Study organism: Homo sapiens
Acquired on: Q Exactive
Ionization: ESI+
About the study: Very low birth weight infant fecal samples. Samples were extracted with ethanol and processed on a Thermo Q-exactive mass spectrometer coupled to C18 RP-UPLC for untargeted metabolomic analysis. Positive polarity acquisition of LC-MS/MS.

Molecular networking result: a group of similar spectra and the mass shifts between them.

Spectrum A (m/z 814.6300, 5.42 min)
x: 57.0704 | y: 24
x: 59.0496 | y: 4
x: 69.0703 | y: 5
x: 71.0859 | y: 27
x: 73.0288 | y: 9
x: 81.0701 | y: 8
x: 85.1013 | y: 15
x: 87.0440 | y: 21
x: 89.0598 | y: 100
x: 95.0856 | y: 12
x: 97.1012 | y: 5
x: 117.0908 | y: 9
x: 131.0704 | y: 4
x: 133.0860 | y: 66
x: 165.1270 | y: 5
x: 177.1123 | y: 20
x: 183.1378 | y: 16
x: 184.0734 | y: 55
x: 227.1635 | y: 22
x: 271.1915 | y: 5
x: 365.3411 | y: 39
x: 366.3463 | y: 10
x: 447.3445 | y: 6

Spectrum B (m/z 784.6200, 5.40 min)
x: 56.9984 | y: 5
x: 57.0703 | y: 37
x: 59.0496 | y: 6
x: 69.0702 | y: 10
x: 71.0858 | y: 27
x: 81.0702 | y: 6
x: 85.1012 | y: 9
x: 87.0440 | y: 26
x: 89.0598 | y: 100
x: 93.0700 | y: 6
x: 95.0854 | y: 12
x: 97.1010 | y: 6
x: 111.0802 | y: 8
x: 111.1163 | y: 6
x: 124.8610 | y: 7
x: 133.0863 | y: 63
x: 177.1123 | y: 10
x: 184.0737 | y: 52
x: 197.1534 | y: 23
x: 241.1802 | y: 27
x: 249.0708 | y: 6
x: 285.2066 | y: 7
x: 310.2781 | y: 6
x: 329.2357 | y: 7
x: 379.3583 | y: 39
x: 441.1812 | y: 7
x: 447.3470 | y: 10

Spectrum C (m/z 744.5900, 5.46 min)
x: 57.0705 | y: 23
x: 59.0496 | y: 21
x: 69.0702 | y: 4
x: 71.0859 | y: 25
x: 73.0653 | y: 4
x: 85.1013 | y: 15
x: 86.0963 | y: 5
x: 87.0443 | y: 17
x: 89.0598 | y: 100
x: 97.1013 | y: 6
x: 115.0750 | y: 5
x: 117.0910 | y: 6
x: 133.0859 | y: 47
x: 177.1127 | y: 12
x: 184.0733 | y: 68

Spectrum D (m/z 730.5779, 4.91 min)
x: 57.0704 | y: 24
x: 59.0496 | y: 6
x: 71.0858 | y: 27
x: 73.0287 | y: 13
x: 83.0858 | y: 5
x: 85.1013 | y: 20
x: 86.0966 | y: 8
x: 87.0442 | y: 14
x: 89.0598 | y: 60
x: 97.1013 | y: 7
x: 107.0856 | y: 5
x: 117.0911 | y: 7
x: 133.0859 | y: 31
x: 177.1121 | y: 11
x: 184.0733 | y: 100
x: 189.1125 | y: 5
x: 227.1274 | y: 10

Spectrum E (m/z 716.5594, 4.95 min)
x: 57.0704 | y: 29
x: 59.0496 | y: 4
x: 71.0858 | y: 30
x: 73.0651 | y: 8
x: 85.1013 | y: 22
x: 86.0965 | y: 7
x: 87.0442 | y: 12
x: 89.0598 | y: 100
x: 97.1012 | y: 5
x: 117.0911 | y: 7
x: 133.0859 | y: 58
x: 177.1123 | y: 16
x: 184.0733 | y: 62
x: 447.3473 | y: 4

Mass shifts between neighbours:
D vs E: delta m/z 14.0184, +CH2
C vs E: delta m/z 28.0306, +C2H4
A vs E: delta m/z 98.0706, +C6H10O
B vs E: delta m/z 68.0605, +C5H8

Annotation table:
E: Lipid: PC O-32:2 (C40H78NO7P, [M+H]+). Sum composition; the individual chains are not resolved.
D: The ion is best explained as C41H81NO7P+.
C: Lipid: PC O-34:2 (C42H82NO7P, [M+H]+).
A: PC 38:2, C46H88NO8P, [M+H]+; phosphatidylcholine by its class-specific fragments.
B: Formula only (level 4): ion C45H87NO7P+; adduct uncertain.
